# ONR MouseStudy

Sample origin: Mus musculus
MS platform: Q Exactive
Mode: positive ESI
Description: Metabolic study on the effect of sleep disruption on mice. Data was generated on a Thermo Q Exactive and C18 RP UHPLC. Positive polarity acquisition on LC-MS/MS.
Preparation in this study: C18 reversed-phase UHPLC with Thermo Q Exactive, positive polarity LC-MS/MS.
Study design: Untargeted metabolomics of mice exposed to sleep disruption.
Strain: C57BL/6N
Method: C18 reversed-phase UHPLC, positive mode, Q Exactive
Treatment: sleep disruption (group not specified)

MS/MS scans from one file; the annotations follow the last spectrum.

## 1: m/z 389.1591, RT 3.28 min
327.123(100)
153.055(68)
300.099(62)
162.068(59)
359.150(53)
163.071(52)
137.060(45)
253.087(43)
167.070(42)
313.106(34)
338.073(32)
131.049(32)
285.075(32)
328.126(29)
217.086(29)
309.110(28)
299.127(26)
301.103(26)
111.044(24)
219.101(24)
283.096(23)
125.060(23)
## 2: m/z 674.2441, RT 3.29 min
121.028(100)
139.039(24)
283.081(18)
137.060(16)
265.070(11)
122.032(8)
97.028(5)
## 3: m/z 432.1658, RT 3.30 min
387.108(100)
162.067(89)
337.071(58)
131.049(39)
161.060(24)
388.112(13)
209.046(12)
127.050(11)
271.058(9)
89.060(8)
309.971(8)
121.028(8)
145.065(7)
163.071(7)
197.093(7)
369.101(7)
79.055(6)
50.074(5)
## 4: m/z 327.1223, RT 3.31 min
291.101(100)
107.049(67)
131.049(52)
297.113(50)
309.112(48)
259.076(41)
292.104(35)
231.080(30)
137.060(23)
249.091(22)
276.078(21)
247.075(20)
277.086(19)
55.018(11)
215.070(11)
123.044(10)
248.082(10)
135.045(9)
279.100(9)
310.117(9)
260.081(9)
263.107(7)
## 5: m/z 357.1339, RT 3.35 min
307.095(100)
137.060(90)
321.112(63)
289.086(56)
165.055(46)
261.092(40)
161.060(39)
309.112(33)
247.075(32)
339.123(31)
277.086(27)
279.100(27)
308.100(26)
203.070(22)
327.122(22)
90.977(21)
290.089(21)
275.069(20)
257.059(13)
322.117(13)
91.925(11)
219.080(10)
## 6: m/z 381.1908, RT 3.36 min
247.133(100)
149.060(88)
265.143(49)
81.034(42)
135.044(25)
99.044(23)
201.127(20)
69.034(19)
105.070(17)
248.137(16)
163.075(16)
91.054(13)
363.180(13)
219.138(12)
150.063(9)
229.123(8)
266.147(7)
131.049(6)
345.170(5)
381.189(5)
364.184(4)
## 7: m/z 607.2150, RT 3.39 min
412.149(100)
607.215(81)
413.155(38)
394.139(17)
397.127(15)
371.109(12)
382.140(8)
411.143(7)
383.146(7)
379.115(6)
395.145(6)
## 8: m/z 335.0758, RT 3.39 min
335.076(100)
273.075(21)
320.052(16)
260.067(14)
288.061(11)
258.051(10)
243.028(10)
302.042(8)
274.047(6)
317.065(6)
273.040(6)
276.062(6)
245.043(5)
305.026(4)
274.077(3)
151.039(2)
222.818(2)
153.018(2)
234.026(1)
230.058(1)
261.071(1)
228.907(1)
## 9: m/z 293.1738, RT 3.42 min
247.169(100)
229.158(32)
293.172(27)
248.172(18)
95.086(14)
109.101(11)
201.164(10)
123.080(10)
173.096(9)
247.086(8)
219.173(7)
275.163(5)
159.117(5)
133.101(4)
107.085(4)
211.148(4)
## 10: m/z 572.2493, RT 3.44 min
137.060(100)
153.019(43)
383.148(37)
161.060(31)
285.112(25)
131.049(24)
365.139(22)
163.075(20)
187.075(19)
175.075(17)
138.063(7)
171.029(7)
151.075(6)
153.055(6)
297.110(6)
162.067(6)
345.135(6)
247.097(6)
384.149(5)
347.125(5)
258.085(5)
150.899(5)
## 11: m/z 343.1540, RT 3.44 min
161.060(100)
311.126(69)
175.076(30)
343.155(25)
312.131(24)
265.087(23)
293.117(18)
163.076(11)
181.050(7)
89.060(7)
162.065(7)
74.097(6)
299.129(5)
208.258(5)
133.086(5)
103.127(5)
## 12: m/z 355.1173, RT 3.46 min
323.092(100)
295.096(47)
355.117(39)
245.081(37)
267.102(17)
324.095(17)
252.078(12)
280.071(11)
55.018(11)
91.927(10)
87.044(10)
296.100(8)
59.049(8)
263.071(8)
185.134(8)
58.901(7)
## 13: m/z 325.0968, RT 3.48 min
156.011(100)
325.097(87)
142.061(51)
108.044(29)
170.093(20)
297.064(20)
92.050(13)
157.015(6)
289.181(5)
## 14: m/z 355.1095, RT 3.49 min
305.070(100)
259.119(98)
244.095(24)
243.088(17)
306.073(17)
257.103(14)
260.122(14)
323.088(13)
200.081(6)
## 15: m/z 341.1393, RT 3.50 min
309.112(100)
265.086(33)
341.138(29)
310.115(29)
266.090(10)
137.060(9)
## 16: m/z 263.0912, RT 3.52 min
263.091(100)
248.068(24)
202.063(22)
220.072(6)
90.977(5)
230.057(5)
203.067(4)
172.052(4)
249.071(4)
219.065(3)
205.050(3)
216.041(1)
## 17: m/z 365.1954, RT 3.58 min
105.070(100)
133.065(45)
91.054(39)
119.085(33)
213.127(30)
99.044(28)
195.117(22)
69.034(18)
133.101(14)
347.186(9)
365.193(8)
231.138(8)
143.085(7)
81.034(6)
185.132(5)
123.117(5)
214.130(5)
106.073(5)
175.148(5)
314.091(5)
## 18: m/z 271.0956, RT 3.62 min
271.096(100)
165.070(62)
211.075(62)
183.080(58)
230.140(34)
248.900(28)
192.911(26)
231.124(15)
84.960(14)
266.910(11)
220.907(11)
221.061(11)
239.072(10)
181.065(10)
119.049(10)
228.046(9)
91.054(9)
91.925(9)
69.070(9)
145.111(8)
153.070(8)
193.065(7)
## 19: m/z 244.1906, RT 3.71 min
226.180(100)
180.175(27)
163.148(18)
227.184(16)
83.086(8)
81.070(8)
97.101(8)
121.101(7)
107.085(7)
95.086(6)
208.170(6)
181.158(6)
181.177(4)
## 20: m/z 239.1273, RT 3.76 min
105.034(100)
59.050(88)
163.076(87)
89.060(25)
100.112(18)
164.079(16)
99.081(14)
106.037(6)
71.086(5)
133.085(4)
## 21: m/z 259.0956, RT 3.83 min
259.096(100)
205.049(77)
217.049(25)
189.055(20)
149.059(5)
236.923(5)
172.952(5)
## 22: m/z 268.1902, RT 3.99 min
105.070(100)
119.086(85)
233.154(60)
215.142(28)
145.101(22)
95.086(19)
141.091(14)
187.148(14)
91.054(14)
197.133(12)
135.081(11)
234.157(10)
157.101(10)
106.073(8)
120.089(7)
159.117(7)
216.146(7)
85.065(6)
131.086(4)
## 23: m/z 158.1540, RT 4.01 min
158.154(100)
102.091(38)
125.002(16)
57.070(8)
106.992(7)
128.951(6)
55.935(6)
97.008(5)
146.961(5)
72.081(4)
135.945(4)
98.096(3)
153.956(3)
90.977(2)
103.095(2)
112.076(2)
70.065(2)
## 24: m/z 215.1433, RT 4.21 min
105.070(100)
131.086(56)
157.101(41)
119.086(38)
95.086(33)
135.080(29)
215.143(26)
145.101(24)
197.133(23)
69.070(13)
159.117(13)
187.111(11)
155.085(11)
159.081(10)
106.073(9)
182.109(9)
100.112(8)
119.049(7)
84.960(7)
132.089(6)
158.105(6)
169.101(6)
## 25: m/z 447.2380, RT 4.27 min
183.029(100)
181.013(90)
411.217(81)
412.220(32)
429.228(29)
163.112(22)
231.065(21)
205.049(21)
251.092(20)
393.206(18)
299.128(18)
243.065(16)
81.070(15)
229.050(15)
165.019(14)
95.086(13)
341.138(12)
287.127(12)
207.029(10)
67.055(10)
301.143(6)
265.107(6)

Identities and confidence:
1 (389.1591): Likely formula C21H24O7 ([M+H]+, ion C21H25O7+).
Possible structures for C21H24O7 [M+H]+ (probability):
25% Medioresil, COc1cc(C2OCC3C(c4cc(OC)c(O)c(OC)c4)OCC23)ccc1O
9% Simulanol, COc1cc(C2Oc3c(OC)cc(C=CCO)cc3C2CO)cc(OC)c1O
66% not listed
2 (674.2441): Peaks explained: 283.081 C13H15O7+, 139.039 C7H7O3+, 121.028 C7H5O2+. Likely formula C33H36O14 ([M+NH4]+, ion C33H40NO14+). Likely class: Lignan glycosides. Confidence 0.97.
Possible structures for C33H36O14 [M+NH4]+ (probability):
15% COc1cc(C2OCC3C(c4ccc(OC5OC(COC(=O)c6ccc(O)cc6)C(O)C(O)C5O)c(OC)c4)OCC23O)ccc1O (in silico)
85% not listed
3 (432.1658): Likely formula C22H22O8 ([M+NH4]+, ion C22H26NO8+). Likely class: Coumarinolignans. Confidence 0.96.
Possible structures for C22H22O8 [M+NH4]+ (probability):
12% CCOc1ccc(C2Oc3c(c(OC)cc4ccc(=O)oc34)OC2CO)cc1OC
88% not listed
4 (327.1223): Main product ions: 291.101 C19H15O3+, 131.049 C9H7O+, 107.049 C7H7O+. Ion formula C19H19O5+; adduct and structure open. Confidence 1.00. Co-elutes with 1, which gives this ion as a fragment: possibly formed in the source.
5 (357.1339): Ion formula C20H21O6+; adduct and structure open. Confidence 1.00.
6 (381.1908): Main product ions: 265.143 C15H21O4+, 247.133 C15H19O3+, 149.060 C9H9O2+, 81.034 C5H5O+. Likely formula C20H28O7 ([M+H]+, ion C20H29O7+). Confidence 0.84.
7 (607.2150): Likely formula C31H36O11 ([M+Na]+, ion C31H36NaO11+). Likely class: 2-arylbenzofuran flavonoids.
8 (335.0758): Fragments: 273.075 C15H13O5+, 243.028 C13H7O5+. Likely formula C16H14O8 ([M+H]+, ion C16H15O8+). Confidence 0.95.
9 (293.1738): Fragment formulas: 247.169 C16H23O2+, 229.158 C16H21O+, 201.164 C15H21+, 123.080 C8H11O+, 109.101 C8H13+, 95.086 C7H11+. Likely formula C17H24O4 ([M+H]+, ion C17H25O4+). Confidence 0.96.
Possible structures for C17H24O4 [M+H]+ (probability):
40% Aquilarabietic acid K, CC1(C(=O)O)CCCC2(C)C3CCC(=O)CC3C(=O)CC12
6% CC1(C(=O)O)CCCC2(C)C1CCC13OC1C(=O)CCC23
5% CC1(C(=O)O)CCCC2(C)C1CCC1=CC(=O)CCC12O
49% not listed
10 (572.2493): Likely formula C30H34O10 ([M+NH4]+, ion C30H38NO10+).
11 (343.1540): Ion formula C20H23O5+; adduct and structure open.
12 (355.1173): Fragments: 323.092 C19H15O5+, 295.096 C18H15O4+, 267.102 C17H15O3+, 245.081 C14H13O4+. Ion formula C20H19O6+; adduct and structure open. Confidence 0.97.
13 (325.0968): Fragment formulas: 297.064 C11H13N4O4S+, 170.093 C7H12N3O2+, 156.011 C6H6NO2S+, 142.061 C5H8N3O2+, 108.044 C6H6NO+, 92.050 C6H6N+. Likely formula C13H16N4O4S ([M+H]+, ion C13H17N4O4S+). Likely class: Benzene and substituted derivatives. Confidence 0.99.
Possible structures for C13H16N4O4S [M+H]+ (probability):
9% CCOc1nc(NS(=O)(=O)c2ccc(N)cc2)cc(OC)n1 (in silico)
5% CCOc1cc(NS(=O)(=O)c2ccc(N)cc2)nc(OC)n1 (in silico)
3% CCOc1cc(OC)nc(NS(=O)(=O)c2ccc(N)cc2)n1 (in silico)
83% not listed
14 (355.1095): Likely formula C14H18N4O5S ([M+H]+, ion C14H19N4O5S+).
15 (341.1393): Main product ions: 309.112 C19H17O4+, 265.086 C17H13O3+. Ion formula C20H21O5+; adduct and structure open. Confidence 0.98.
16 (263.0912): Ion formula C14H15O5+; adduct and structure open. Likely class: Naphthalenes.
17 (365.1954): Peaks explained: 133.065 C9H9O+, 119.085 C9H11+, 105.070 C8H9+, 91.054 C7H7+. Best ion formula, uncertain: C20H29O6+. Confidence 0.85.
18 (271.0956): Peaks explained: 221.061 C15H9O2+, 211.075 C14H11O2+, 183.080 C13H11O+, 165.070 C13H9+. Ion formula C16H15O4+; adduct and structure open. Confidence 0.96.
19 (244.1906): Likely formula C13H25NO3 ([M+H]+, ion C13H26NO3+). Likely class: Fatty Acyls.
Possible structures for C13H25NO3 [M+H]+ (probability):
21% 13-amino-13-oxotridecanoic acid, NC(=O)CCCCCCCCCCCC(=O)O (in silico)
79% not listed
20 (239.1273): Likely formula C13H18O4 ([M+H]+, ion C13H19O4+).
Possible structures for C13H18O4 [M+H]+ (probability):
14% 2-[2-(2-methoxyethoxy)ethoxy]-1-phenylethanone, COCCOCCOCC(=O)c1ccccc1
9% 1-(2-hydroxypropoxy)propan-2-yl benzoate, CC(O)COCC(C)OC(=O)c1ccccc1
77% not listed
21 (259.0956): Ion formula C15H15O4+; adduct and structure open.
Possible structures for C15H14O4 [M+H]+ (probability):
12% Ptaeroxylin, CC1=CCc2c(cc3oc(C)cc(=O)c3c2O)OC1
4% CC1=CCc2c(cc(O)c3c(=O)cc(C)oc23)OC1
84% not listed
22 (268.1902): Fragment formulas: 119.086 C9H11+, 105.070 C8H9+. Likely formula C15H22O3 ([M+NH4]+, ion C15H26NO3+). Confidence 0.99.
23 (158.1540): Assigned ions: 102.091 C5H12NO+, 57.070 C4H9+. Ion formula C9H20NO+; adduct and structure open. Confidence 1.00.
24 (215.1433): Main product ions: 157.101 C12H13+, 131.086 C10H11+, 119.086 C9H11+, 105.070 C8H9+. Ion formula C15H19O+; adduct and structure open. Confidence 1.00.
25 (447.2380): Best ion formula, uncertain: C25H35O7+.
